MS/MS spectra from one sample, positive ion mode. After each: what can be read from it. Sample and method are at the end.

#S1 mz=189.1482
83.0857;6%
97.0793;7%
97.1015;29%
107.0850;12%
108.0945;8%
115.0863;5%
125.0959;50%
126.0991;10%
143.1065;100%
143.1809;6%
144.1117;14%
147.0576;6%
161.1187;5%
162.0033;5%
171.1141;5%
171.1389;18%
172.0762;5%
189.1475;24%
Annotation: C10H21O3+; most likely C10H20O3 as [M+H]+. No structure assigned. Retention 237 s.
Possible structures for C10H20O3 [M+H]+ (probability): ethyl 8-hydroxyoctanoate, CCOC(=O)CCCCCCCO 0.44; r-ethyl-3-hydroxyoctanoate, CCCCCC(O)CC(=O)OCC 0.03; not listed 0.53
Peak formulas, by exact mass: 83.0857 C6H11+; 97.1015 C7H13+ loss of C3H8O3; 107.0850 C8H11+ loss of C2H10O3; 125.0959 C8H13O+ loss of C2H8O2; 143.1065 C8H15O2+ loss of C2H6O; 161.1187 C8H17O3+ loss of C2H4; 171.1389 C10H19O2+ loss of H2O; 189.1475 precursor

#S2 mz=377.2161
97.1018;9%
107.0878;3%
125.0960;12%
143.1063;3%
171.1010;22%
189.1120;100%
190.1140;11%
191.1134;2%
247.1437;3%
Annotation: Composition C18H33O8+; not identified further. Retention 186 s.
Peak formulas, by exact mass: 97.1018 C7H13+; 125.0960 C8H13O+; 171.1010 C9H15O3+; 189.1120 C9H17O4+

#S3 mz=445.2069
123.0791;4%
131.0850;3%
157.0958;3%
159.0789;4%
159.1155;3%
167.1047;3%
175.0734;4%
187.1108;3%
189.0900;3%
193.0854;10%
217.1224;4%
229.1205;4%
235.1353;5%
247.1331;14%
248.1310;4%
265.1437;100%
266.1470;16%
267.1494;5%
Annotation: Level 3: C21H32O10 | [M+H]+ | CC(C=CC1(O)C2(C)COC1(C)CC(OC1OC(CO)C(O)C(O)C1O)C2)=CC(=O)O or isomer. Retention 151 s.
Peak formulas, by exact mass: 187.1108 C13H15O+; 193.0854 C11H13O3+; 217.1224 C14H17O2+; 229.1205 C15H17O2+; 235.1353 C14H19O3+; 247.1331 C15H19O3+; 265.1437 C15H21O4+

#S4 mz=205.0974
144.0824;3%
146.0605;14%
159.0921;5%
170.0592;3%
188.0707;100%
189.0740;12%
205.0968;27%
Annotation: Tryptophan, C11H12N2O2, [M+H]+, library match (level 2). SMILES NC(Cc1c[nH]c2ccccc12)C(=O)O Could also be O=C(O)CNCc1c[nH]c2ccccc12. Retention 67 s.
Peak formulas, by exact mass: 144.0824 C10H10N+ loss of CH3NO2; 146.0605 C9H8NO+ loss of C2H5NO; 159.0921 C10H11N2+ loss of CH2O2; 170.0592 C11H8NO+ loss of H2O + NH3; 188.0707 C11H10NO2+ loss of NH3; 205.0968 precursor

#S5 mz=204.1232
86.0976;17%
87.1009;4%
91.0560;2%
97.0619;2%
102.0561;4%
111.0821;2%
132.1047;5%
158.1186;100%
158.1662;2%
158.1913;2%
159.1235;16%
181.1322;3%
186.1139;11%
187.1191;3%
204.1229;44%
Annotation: Composition C9H18NO4+; not identified further. Class: Carboxylic acids and derivatives. Retention 155 s.
Peak formulas, by exact mass: 86.0976 C5H12N+; 102.0561 C4H8NO2+; 158.1186 C8H16NO2+ loss of CH2O2; 186.1139 C9H16NO3+ loss of H2O; 204.1229 precursor

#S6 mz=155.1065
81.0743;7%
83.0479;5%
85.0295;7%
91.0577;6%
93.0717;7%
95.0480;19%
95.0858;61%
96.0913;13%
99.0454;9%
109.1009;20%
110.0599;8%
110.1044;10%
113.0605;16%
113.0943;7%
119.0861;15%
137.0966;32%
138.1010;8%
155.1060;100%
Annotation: Composition C9H15O2+; not identified further. Retention 214 s.
Peak formulas, by exact mass: 83.0479 C5H7O+ loss of C4H8O; 85.0295 C4H5O2+ loss of C5H10; 93.0717 C7H9+ loss of C2H6O2; 95.0480 C6H7O+ loss of C3H8O; 95.0858 C7H11+ loss of C2H4O2; 99.0454 C5H7O2+ loss of C4H8; 109.1009 C8H13+ loss of CH2O2; 113.0605 C6H9O2+ loss of C3H6; 113.0943 C7H13O+ loss of C2H2O; 119.0861 C9H11+ loss of 2 H2O; 137.0966 C9H13O+ loss of H2O; 155.1060 precursor

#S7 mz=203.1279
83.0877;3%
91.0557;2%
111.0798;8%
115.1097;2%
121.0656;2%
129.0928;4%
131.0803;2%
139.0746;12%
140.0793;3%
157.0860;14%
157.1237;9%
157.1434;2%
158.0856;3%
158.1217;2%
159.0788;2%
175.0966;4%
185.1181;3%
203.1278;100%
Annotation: C10H19O4+; most likely C10H18O4 as [M+H]+. No structure assigned. Retention 232 s.
Possible structures for C10H18O4 [M+H]+ (probability): 8-ethoxy-8-oxooctanoic acid, CCOC(=O)CCCCCCC(=O)O 0.15; not listed 0.85
Peak formulas, by exact mass: 91.0557 C7H7+; 111.0798 C7H11O+ loss of C3H8O3; 121.0656 C8H9O+ loss of C2H10O3; 129.0928 C7H13O2+ loss of C3H6O2; 139.0746 C8H11O2+ loss of C2H8O2; 157.0860 C8H13O3+ loss of C2H6O; 157.1237 C9H17O2+ loss of CH2O2; 175.0966 C8H15O4+ loss of C2H4; 185.1181 C10H17O3+ loss of H2O; 203.1278 precursor

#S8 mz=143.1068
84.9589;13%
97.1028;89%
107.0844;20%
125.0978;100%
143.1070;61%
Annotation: C8H15O2+; most likely C8H14O2 as [M+H]+. No structure assigned. Retention 164 s.
Possible structures for C8H14O2 [M+H]+ (probability): CCCC1CCCC(=O)O1 0.15; Octane-2,3-dione, CCCCCC(=O)C(C)=O 0.04; gamma-Octanolactone, CCCCC1CCC(=O)O1 0.03; not listed 0.78
Peak formulas, by exact mass: 97.1028 C7H13+ loss of CH2O2; 107.0844 C8H11+ loss of 2 H2O; 125.0978 C8H13O+ loss of H2O; 143.1070 precursor

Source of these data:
Source: Homo sapiens
Acquired on: maXis
Clinical group: healthy
Method: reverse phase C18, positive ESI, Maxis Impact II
Material: skin swab, upper back
Time: Week 8
Title: Lululemon clothes study
